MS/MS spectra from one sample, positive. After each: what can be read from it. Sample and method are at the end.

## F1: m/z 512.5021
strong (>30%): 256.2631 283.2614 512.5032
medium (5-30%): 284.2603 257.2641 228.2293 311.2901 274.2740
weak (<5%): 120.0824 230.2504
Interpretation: Ion formula C32H66NO3+; adduct and structure open. Eluted at 551 s.
Peak assignments: 512.5032 precursor | 283.2614 C18H35O2+ | 274.2740 C16H36NO2+ | 256.2631 C16H34NO+

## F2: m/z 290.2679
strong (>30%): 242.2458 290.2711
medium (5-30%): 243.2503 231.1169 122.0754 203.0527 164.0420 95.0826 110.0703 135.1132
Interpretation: Ion formula C16H36NO3+; adduct and structure open. Eluted at 376 s.
Peak assignments: 290.2711 precursor | 242.2458 C15H32NO+ (loss of CH4O2)
Chance of each structure: 16-hydroxypalmitic acid, O=C(O)CCCCCCCCCCCCCCCO as [M+NH4]+ 0.11 | hydroxyhexadecanoate, CCCCCCCCCCCCCCC(O)C(=O)O as [M+NH4]+ 0.04 | N,N-bis(2-hydroxyethyl)dodecan-1-amine oxide, CCCCCCCCCCCC[N+]([O-])(CCO)CCO as [M+H]+ 0.04 | none of these 0.81

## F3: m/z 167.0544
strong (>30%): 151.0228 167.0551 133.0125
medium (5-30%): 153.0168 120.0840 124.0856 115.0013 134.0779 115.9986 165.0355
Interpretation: Ion formula C5H11O6+; adduct and structure open. Another ion of the same compound would help confirm this. Eluted at 247 s.
Peak assignments: 167.0551 precursor | 151.0228 C4H7O6+ (loss of CH4) | 133.0125 C4H5O5+ (loss of CH6O) | 115.0013 C4H3O4+ (loss of CH8O2)

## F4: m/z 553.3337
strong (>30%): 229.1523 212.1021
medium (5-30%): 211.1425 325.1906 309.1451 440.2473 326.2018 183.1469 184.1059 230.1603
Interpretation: Likely formula C26H44N6O7 ([M+H]+, ion C26H45N6O7+). Eluted at 258 s.
Peak assignments: 440.2473 C20H34N5O6+ (loss of C6H11NO) | 326.2018 C11H28N5O6+ | 309.1451 C15H21N2O5+ | 230.1603 C9H20N5O2+ | 212.1021 C9H14N3O3+ | 211.1425 C11H19N2O2+ | 184.1059 C6H12N6O+•

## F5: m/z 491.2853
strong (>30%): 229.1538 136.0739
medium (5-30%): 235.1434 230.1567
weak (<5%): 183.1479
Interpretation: Ion formula C25H39N4O6+; adduct and structure open. Eluted at 264 s.
Peak assignments: 235.1434 C13H19N2O2+ | 229.1538 C11H21N2O3+ | 136.0739 C6H8N4+•

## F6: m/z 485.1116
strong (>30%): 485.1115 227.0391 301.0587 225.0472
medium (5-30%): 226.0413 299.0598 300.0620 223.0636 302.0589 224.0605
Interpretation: Ion formula C23H21F3N2NaO3S+; adduct and structure open. Another ion of the same compound would help confirm this. Eluted at 547 s.

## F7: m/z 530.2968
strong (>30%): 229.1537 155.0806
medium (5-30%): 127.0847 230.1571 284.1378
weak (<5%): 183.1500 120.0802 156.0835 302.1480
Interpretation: Likely formula C27H39N5O6 ([M+H]+, ion C27H40N5O6+). Eluted at 286 s.
Peak assignments: 284.1378 C16H18N3O2+ | 229.1537 C11H21N2O3+ | 155.0806 C7H11N2O2+
Chance of each structure for C27H39N5O6 [M+H]+: CCC(C)C(NC(=O)C1CCCN1C(=O)C(Cc1ccccc1)NC(=O)C1CCCN1C(=O)CN)C(=O)O 0.49 | CC(C)CC(NC(=O)C1CCCN1C(=O)C(Cc1ccccc1)NC(=O)C1CCCN1C(=O)CN)C(=O)O 0.21 | none of these 0.30

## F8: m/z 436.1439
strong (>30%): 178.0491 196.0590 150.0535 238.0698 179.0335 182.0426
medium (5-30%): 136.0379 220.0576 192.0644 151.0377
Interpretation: Likely formula C17H25NO12 ([M+H]+, ion C17H26NO12+). Eluted at 354 s.
Peak assignments: 238.0698 C11H12NO5+ (loss of C6H14O7) | 196.0590 C9H10NO4+ | 192.0644 C10H10NO3+ | 179.0335 C9H7O4+ | 178.0491 C9H8NO3+ | 151.0377 C8H7O3+ | 150.0535 C8H8NO2+ | 136.0379 C7H6NO2+
Chance of each structure for C17H25NO12 [M+H]+: CC(=O)NC1C(O)CC(O)(C(=O)O)OC1C(OC(C)=O)C(COC(C)=O)OC(C)=O 0.46 | CC(=O)NC1C(OC(C)=O)CC(O)(C(=O)O)OC1C(OC(C)=O)C(O)COC(C)=O 0.22 | CC(=O)NC1C(OC(C)=O)CC(O)(C(=O)O)OC1C(O)C(COC(C)=O)OC(C)=O 0.06 | none of these 0.26

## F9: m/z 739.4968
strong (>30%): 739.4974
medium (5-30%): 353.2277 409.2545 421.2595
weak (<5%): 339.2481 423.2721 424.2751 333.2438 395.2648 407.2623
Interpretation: No confident match or formula. Eluted at 492 s.

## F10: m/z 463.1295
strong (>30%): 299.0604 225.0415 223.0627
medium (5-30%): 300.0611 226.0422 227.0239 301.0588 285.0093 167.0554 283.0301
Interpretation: Ion formula C23H22F3N2O3S+; adduct and structure open. Eluted at 547 s.

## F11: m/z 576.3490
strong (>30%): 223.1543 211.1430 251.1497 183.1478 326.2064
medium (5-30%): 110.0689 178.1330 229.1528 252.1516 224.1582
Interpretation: Likely formula C28H45N7O6 ([M+H]+, ion C28H46N7O6+). Eluted at 251 s.
Peak assignments: 251.1497 C12H19N4O2+ | 211.1430 C11H19N2O2+ | 183.1478 C10H19N2O+ | 178.1330 C10H16N3+
Chance of each structure for C28H45N7O6 [M+H]+: CC(C)CC(NC(=O)C1CCCN1C(=O)C(CC(C)C)NC(=O)C(N)Cc1cnc[nH]1)C(=O)N1CCCC1C(=O)O 0.13 | CCC(C)C(NC(=O)C1CCCN1C(=O)C(NC(=O)C(N)Cc1cnc[nH]1)C(C)CC)C(=O)N1CCCC1C(=O)O (in silico) 0.04 | CCC(C)C(NC(=O)C(N)Cc1cnc[nH]1)C(=O)N1CCCC1C(=O)NC(CC(C)C)C(=O)N1CCCC1C(=O)O (in silico) 0.03 | none of these 0.80

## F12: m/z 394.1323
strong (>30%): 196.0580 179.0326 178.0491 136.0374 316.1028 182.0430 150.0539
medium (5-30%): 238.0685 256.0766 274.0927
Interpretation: Likely formula C15H23NO11 ([M+H]+, ion C15H24NO11+). Eluted at 354 s.
Peak assignments: 316.1028 C13H18NO8+ (loss of C2H6O3) | 274.0927 C11H16NO7+ (loss of C4H8O4) | 182.0430 C8H8NO4+ | 179.0326 C9H7O4+ | 178.0491 C9H8NO3+ | 150.0539 C8H8NO2+
Chance of each structure for C15H23NO11 [M+H]+: CC(=O)NC1C(O)CC(O)(C(=O)O)OC1C(OC(C)=O)C(O)COC(C)=O 0.24 | CC(=O)NC1C(O)CC(O)(C(=O)O)OC1C(O)C(COC(C)=O)OC(C)=O 0.07 | CC(=O)NC(C(O)CC(=O)C(=O)O)C(O)C(OC(C)=O)C(O)COC(C)=O 0.04 | none of these 0.65

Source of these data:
MS platform: maXis
Sample metadata: run type: blank; method: C18 reversed phase, ESI positive, maXis Q-TOF
Dataset: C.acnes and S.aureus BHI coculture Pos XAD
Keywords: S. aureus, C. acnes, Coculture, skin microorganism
